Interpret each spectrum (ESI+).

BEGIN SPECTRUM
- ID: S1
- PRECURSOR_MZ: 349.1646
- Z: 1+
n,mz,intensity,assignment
1,349.1629,100,precursor
2,331.1908,15,
3,331.1539,20,C19H23O5+
4,317.1396,7,C18H21O5+
5,313.1805,9,
6,313.1437,9,C19H21O4+
7,303.1598,18,C18H23O4+
8,285.1845,10,
9,285.1487,15,C18H21O3+
10,279.1219,7,
11,271.1332,10,C17H19O3+
12,257.1545,10,C17H21O2+
13,243.1383,12,C16H19O2+
14,229.1221,9,C15H17O2+
15,225.1288,7,
16,197.1325,7,C15H17+
17,189.0911,8,C12H13O2+
18,173.0957,8,C12H13O+
19,171.1161,9,C13H15+
20,157.1017,8,C12H13+
21,123.0807,10,
22,119.0855,10,C9H11+
END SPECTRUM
Ion formula C19H25O6+; adduct and structure open. tR 435 s.

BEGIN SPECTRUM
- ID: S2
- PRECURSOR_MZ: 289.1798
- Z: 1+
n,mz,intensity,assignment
1,289.1798,100,precursor
2,271.1694,37,C18H23O2+
3,271.1333,15,
4,262.1913,22,
5,243.1369,12,
6,231.1379,46,C15H19O2+
7,229.1593,16,C16H21O+
8,229.1228,16,C15H17O2+
9,215.1066,13,C14H15O2+
10,213.1277,20,C15H17O+
11,201.1267,14,C14H17O+
12,187.1115,19,C13H15O+
13,185.1328,13,C14H17+
14,177.1394,26,
15,175.0760,16,C11H11O2+
16,173.0960,14,C12H13O+
17,171.1174,14,C13H15+
18,163.1120,23,C11H15O+
19,159.1167,15,C12H15+
20,145.1015,13,C11H13+
21,135.0806,13,C9H11O+
22,123.0806,12,
END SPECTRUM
Ion formula C18H25O3+; adduct and structure open. tR 435 s.

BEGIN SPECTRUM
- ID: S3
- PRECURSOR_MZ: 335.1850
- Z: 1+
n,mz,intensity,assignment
1,335.1841,100,precursor
2,317.1751,17,C19H25O4+
3,317.1381,11,
4,299.1642,8,C19H23O3+
5,289.1755,8,
6,289.1437,8,C17H21O4+
7,275.1644,5,C17H23O3+
8,275.1279,7,C16H19O4+
9,271.1693,12,C18H23O2+
10,271.1338,6,C17H19O3+
11,257.1539,6,C17H21O2+
12,243.1389,8,C16H19O2+
13,229.1222,6,C15H17O2+
14,215.1077,6,C14H15O2+
15,187.1117,6,C13H15O+
16,171.1171,6,C13H15+
17,157.1015,6,C12H13+
18,123.0804,6,
19,119.0858,7,C9H11+
20,109.0649,6,C7H9O+
21,107.0857,6,C8H11+
22,97.0649,6,C6H9O+
END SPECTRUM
Ion formula C19H27O5+; adduct and structure open. tR 436 s.

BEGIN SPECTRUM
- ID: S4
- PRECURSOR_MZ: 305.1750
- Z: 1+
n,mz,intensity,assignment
1,305.1734,100,precursor
2,287.1643,56,C18H23O3+
3,287.1279,35,
4,269.1542,21,C18H21O2+
5,259.1700,33,C17H23O2+
6,259.1332,20,C16H19O3+
7,245.1537,23,C16H21O2+
8,245.1164,17,
9,241.1595,23,C17H21O+
10,217.1218,18,C14H17O2+
11,213.1274,21,C15H17O+
12,201.1274,20,C14H17O+
13,199.1485,17,C15H19+
14,199.1120,20,C14H15O+
15,185.1323,21,C14H17+
16,171.1173,22,C13H15+
17,159.1167,28,C12H15+
18,157.1016,19,C12H13+
19,151.0756,82,C9H11O2+
20,145.1014,18,C11H13+
21,109.0649,57,C7H9O+
22,107.0858,21,C8H11+
END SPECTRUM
Ion formula C18H25O4+; adduct and structure open. tR 436 s.

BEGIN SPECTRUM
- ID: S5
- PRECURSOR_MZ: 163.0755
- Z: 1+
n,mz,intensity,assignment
1,163.0755,29,precursor
2,140.0300,4,
3,105.0336,100,C7H5O+
4,95.0492,3,
END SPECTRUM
Ion formula C10H11O2+; adduct and structure open. tR 441 s.

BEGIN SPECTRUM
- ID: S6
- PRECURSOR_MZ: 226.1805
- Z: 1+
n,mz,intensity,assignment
1,226.1805,100,precursor
2,208.1696,9,C13H22NO+
3,208.0527,5,
4,198.1852,8,
5,181.1591,9,C12H21O+
6,180.1750,65,C12H22N+
7,173.1326,9,C13H17+
8,163.1483,32,C12H19+
9,162.0077,11,
10,138.1282,5,C9H16N+
11,124.1122,7,C8H14N+
12,121.1013,14,C9H13+
13,111.0807,5,C7H11O+
14,109.1012,5,C8H13+
15,107.0857,18,C8H11+
16,97.1014,14,C7H13+
17,97.0649,6,C6H9O+
18,95.0857,20,C7H11+
19,93.0701,9,C7H9+
20,84.9599,6,
21,83.0858,21,C6H11+
22,81.0702,20,C6H9+
END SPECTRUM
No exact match. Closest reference: Brassylic acid, O=C(O)CCCCCCCCCCCC(=O)O ([M+H-H2O]+ 227.1642), shifted by -0.9840 (+HN -O). 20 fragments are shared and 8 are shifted. Ion formula C13H24NO2+. The scaffold is a hypothesis. tR 445 s.

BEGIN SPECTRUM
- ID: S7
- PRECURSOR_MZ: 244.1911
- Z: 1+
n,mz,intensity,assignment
1,227.1642,3,
2,226.1805,100,C13H24NO2+
3,209.1543,2,
4,208.1695,7,C13H22NO+
5,198.1856,5,C12H24NO+
6,181.1589,6,C12H21O+
7,180.1749,29,C12H22N+
8,173.1324,4,
9,163.1483,15,C12H19+
10,124.1120,2,
11,121.1013,6,C9H13+
12,111.0806,3,
13,109.1015,2,
14,107.0856,7,C8H11+
15,97.1013,5,C7H13+
16,97.0648,3,
17,95.0856,7,C7H11+
18,93.0700,3,
19,83.0857,6,C6H11+
20,81.0702,8,C6H9+
END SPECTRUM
Likely formula C13H25NO3 ([M+H]+, ion C13H26NO3+). tR 445 s.
Candidates for C13H25NO3 [M+H]+, with the chance of each: 13-amino-13-oxotridecanoic acid, NC(=O)CCCCCCCCCCCC(=O)O (in silico), p=0.21; something else, p=0.79

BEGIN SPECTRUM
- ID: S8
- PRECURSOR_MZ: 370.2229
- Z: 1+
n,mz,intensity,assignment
1,370.2235,5,precursor
2,353.1967,14,C19H29O6+
3,353.1590,8,
4,335.1855,100,C19H27O5+
5,335.1508,6,
6,321.1332,3,
7,317.1750,7,C19H25O4+
8,307.1901,3,
9,307.1539,4,
10,296.3311,7,
11,289.1797,6,C18H25O3+
12,289.1437,3,
13,261.1128,3,
14,251.1283,11,C14H19O4+
15,233.1179,15,
16,215.1075,6,
17,205.1226,12,C13H17O2+
18,187.1120,7,C13H15O+
19,163.1119,3,
20,159.1174,3,
21,149.0962,5,C10H13O+
22,95.0492,4,
END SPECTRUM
Likely formula C19H28O6 ([M+NH4]+, ion C19H32NO6+). tR 446 s.

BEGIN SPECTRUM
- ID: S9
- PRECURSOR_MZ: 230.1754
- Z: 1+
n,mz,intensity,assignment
1,213.1490,2,
2,198.1490,100,C11H20NO2+
3,195.1381,7,C12H19O2+
4,181.1226,2,
5,180.1384,5,C11H18NO+
6,170.1542,6,C10H20NO+
7,163.1122,7,C11H15O+
8,153.1276,21,C10H17O+
9,152.1436,16,C10H18N+
10,145.1016,4,
11,135.1169,30,C10H15+
12,121.1013,4,C9H13+
13,111.1167,3,
14,111.0802,3,
15,109.1013,3,
16,107.0857,7,C8H11+
17,97.0649,7,C6H9O+
18,95.0856,4,C7H11+
19,93.0701,6,C7H9+
20,83.0856,2,
21,81.0702,4,C6H9+
22,79.0545,2,
END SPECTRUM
Likely formula C12H23NO3 ([M+H]+, ion C12H24NO3+). Class: Fatty Acyls. tR 447 s.

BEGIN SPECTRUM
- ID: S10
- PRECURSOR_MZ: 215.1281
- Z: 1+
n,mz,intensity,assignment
1,215.1277,56,precursor
2,197.1170,6,C11H17O3+
3,179.1068,6,C11H15O2+
4,169.1224,3,
5,151.1120,4,
6,147.0653,49,C6H11O4+
7,141.0547,7,C7H9O3+
8,137.0960,3,
9,133.1011,2,
10,129.0547,87,C6H9O3+
11,123.0804,13,
12,111.0442,100,C6H7O2+
13,109.1013,3,
14,101.0598,97,C5H9O2+
15,99.0441,2,
16,97.0650,5,C6H9O+
17,95.0856,2,
18,95.0493,3,
19,83.0494,27,C5H7O+
END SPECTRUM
Ion formula C11H19O4+; adduct and structure open. tR 448 s.

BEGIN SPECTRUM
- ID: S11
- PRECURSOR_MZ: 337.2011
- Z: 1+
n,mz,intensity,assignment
1,337.2013,100,precursor
2,319.1903,13,C19H27O4+
3,319.1537,27,
4,305.1744,10,C18H25O4+
5,301.1802,19,C19H25O3+
6,301.1438,13,
7,291.1594,17,C17H23O4+
8,277.1436,14,C16H21O4+
9,273.1488,17,C17H21O3+
10,259.1335,15,C16H19O3+
11,245.1540,12,C16H21O2+
12,235.1333,81,C14H19O3+
13,231.1377,15,C15H19O2+
14,217.1225,15,C14H17O2+
15,207.1381,13,C13H19O2+
16,189.1274,17,C13H17O+
17,171.1173,12,C13H15+
18,151.0755,28,C9H11O2+
19,131.0858,12,C10H11+
20,119.0856,11,C9H11+
21,109.0649,11,C7H9O+
22,97.0286,21,C5H5O2+
END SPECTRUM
Ion formula C19H29O5+; adduct and structure open. tR 450 s.

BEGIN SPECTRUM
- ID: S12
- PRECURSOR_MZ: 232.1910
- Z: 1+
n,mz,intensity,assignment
1,215.1286,17,
2,149.1330,24,C11H17+
3,142.1224,19,C8H16NO+
4,128.1068,17,C7H14NO+
5,121.1014,20,C9H13+
6,119.0858,10,C9H11+
7,114.0916,19,C6H12NO+
8,111.0806,25,C7H11O+
9,111.0444,9,C6H7O2+
10,109.1014,21,C8H13+
11,107.0855,42,C8H11+
12,100.0759,29,C5H10NO+
13,97.1013,17,C7H13+
14,97.0650,45,C6H9O+
15,95.0856,46,C7H11+
16,93.0698,40,C7H9+
17,91.0542,9,C7H7+
18,86.0602,21,C4H8NO+
19,83.0857,100,C6H11+
20,83.0494,11,C5H7O+
21,81.0701,38,C6H9+
22,79.0545,13,C6H7+
END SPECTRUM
Ion formula C12H26NO3+; adduct and structure open. tR 453 s.

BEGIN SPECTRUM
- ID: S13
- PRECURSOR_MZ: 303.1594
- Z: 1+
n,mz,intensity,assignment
1,303.1589,100,precursor
2,285.1489,95,C18H21O3+
3,267.1386,21,C18H19O2+
4,257.1541,13,C17H21O2+
5,254.1474,44,
6,247.0968,77,C14H15O4+
7,243.1384,24,C16H19O2+
8,225.1281,14,C16H17O+
9,219.1027,7,C13H15O3+
10,217.0865,13,C13H13O3+
11,205.0859,16,C12H13O3+
12,201.0912,8,C13H13O2+
13,197.1330,8,C15H17+
14,187.0755,35,C12H11O2+
15,177.0914,8,C11H13O2+
16,159.0806,9,C11H11O+
17,157.1015,7,C12H13+
18,151.0392,13,C8H7O3+
19,137.0598,8,C8H9O2+
20,121.1014,10,C9H13+
21,119.0853,7,C9H11+
22,107.0859,7,C8H11+
END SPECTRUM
Ion formula C18H23O4+; adduct and structure open. tR 457 s.

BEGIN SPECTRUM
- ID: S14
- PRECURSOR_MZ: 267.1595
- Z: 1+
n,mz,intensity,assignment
1,267.1591,100,precursor
2,249.1485,14,C15H21O3+
3,235.1331,84,C14H19O3+
4,217.1226,49,C14H17O2+
5,209.0790,15,
6,207.1382,85,C13H19O2+
7,207.1033,12,
8,193.1225,35,C12H17O2+
9,189.1275,25,C13H17O+
10,175.1120,11,C12H15O+
11,165.0910,12,C10H13O2+
12,161.0963,13,C11H13O+
13,151.1119,15,C10H15O+
14,151.0755,18,C9H11O2+
15,139.0755,16,C8H11O2+
16,123.0805,24,
17,119.0857,13,C9H11+
18,109.0651,13,C7H9O+
19,107.0853,11,C8H11+
20,97.0649,31,C6H9O+
21,95.0858,14,C7H11+
22,93.0700,11,C7H9+
END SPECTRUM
Ion formula C15H23O4+; adduct and structure open. tR 461 s.

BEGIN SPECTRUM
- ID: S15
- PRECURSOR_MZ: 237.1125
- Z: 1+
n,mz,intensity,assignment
1,237.1123,100,precursor
2,219.1374,5,
3,219.1022,8,C13H15O3+
4,205.0861,42,C12H13O3+
5,191.1067,12,C12H15O2+
6,187.0755,66,C12H11O2+
7,179.1068,4,C11H15O2+
8,177.0912,77,C11H13O2+
9,163.1119,4,C11H15O+
10,163.0755,12,C10H11O2+
11,161.0963,7,C11H13O+
12,159.0806,72,C11H11O+
13,149.0962,22,C10H13O+
14,145.0651,8,C10H9O+
15,135.0805,11,C9H11O+
16,133.1012,10,C10H13+
17,131.0857,38,C10H11+
18,125.0598,15,C7H9O2+
19,119.0857,6,C9H11+
20,117.0700,5,C9H9+
21,105.0699,5,C8H9+
22,91.0544,7,C7H7+
END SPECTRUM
Ion formula C13H17O4+; adduct and structure open. tR 462 s.

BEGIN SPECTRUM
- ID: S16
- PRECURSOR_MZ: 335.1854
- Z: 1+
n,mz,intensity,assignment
1,335.1843,25,precursor
2,317.1747,9,C19H25O4+
3,303.1600,7,C18H23O4+
4,271.1692,7,C18H23O2+
5,207.1382,100,C13H19O2+
6,189.1276,35,C13H17O+
7,171.1169,11,C13H15+
8,161.1327,32,C12H17+
9,159.1170,6,C12H15+
10,149.0962,8,C10H13O+
11,147.1171,11,C11H15+
12,133.1012,8,C10H13+
13,123.0806,6,
14,121.1013,10,C9H13+
15,119.0857,15,C9H11+
16,107.0857,18,C8H11+
17,105.0700,12,C8H9+
18,97.0649,7,C6H9O+
19,95.0856,7,C7H11+
20,93.0701,9,C7H9+
21,83.0493,9,C5H7O+
22,81.0701,7,C6H9+
END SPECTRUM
Ion formula C19H27O5+; adduct and structure open. tR 464 s.

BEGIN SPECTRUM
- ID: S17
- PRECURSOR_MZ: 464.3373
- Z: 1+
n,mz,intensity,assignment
1,464.3381,100,precursor
2,447.2041,5,
3,446.3292,6,
4,429.1874,4,
5,428.3181,3,
6,411.2169,3,
7,401.1966,3,
8,369.1687,3,
9,174.1033,3,
10,173.0992,5,
11,142.1229,16,C8H16NO+
12,125.0597,2,
13,123.0807,5,
14,115.0754,3,
15,113.0598,5,C6H9O2+
16,109.0648,4,C7H9O+
17,107.0855,3,
18,99.0443,6,C5H7O2+
19,98.0966,73,C6H12N+
20,97.0650,6,C6H9O+
21,95.0491,2,
22,81.0703,3,
END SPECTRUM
Likely formula C27H45NO5 ([M+H]+, ion C27H46NO5+). tR 469 s.

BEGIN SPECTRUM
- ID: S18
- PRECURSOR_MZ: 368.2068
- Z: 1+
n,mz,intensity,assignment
1,351.1805,90,C19H27O6+
2,351.1427,18,
3,333.2071,26,
4,333.1695,100,C19H25O5+
5,327.1557,28,
6,319.1550,35,C18H23O5+
7,315.1966,21,
8,315.1591,42,C19H23O4+
9,305.1750,52,C18H25O4+
10,301.1432,22,C18H21O4+
11,291.1599,23,C17H23O4+
12,287.1640,55,C18H23O3+
13,273.1487,36,C17H21O3+
14,269.1537,23,C18H21O2+
15,259.1695,23,C17H23O2+
16,259.1334,19,C16H19O3+
17,255.1384,20,C17H19O2+
18,245.1545,29,C16H21O2+
19,227.1429,19,C16H19O+
20,133.1016,19,C10H13+
21,107.0855,19,C8H11+
22,97.0648,18,C6H9O+
END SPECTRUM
Likely formula C19H26O6 ([M+NH4]+, ion C19H30NO6+). tR 470 s.

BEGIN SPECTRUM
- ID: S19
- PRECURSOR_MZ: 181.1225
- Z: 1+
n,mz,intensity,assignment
1,181.1224,100,precursor
2,163.1119,17,C11H15O+
3,153.1276,1,C10H17O+
4,145.1013,5,C11H13+
5,139.0754,4,C8H11O2+
6,137.1328,1,C10H17+
7,135.1169,21,C10H15+
8,125.0598,2,C7H9O2+
9,123.0805,6,
10,121.1013,7,C9H13+
11,121.0650,1,C8H9O+
12,119.0856,1,C9H11+
13,109.1013,1,C8H13+
14,107.0857,9,C8H11+
15,105.0699,1,C8H9+
16,97.0649,1,C6H9O+
17,95.0856,5,C7H11+
18,93.0700,4,C7H9+
19,81.0702,2,C6H9+
20,79.0545,1,C6H7+
END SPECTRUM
Putatively Dihydroactinidiolide (C11H16O2, [M+H]+): CC1(C)CCCC2(C)OC(=O)C=C12. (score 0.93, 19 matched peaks). tR 472 s.

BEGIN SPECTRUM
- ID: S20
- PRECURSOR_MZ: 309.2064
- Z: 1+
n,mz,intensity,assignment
1,291.1593,2,
2,155.1068,100,C9H15O2+
3,137.0962,3,
4,113.0962,41,C7H13O+
5,111.0806,4,
6,97.0649,19,C6H9O+
7,95.0857,10,C7H11+
END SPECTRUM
Ion formula C18H29O4+; adduct and structure open. tR 474 s.

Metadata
Source given for the study: environmental samples
Instrument: Q Exactive
Preparation in this study: Seawater filtered (0.2 um Sterivex), acidified to pH 2, extracted on PPL cartridges, eluted with methanol; analysed by UHPLC-Q Exactive orbitrap LC-MS/MS.
Material: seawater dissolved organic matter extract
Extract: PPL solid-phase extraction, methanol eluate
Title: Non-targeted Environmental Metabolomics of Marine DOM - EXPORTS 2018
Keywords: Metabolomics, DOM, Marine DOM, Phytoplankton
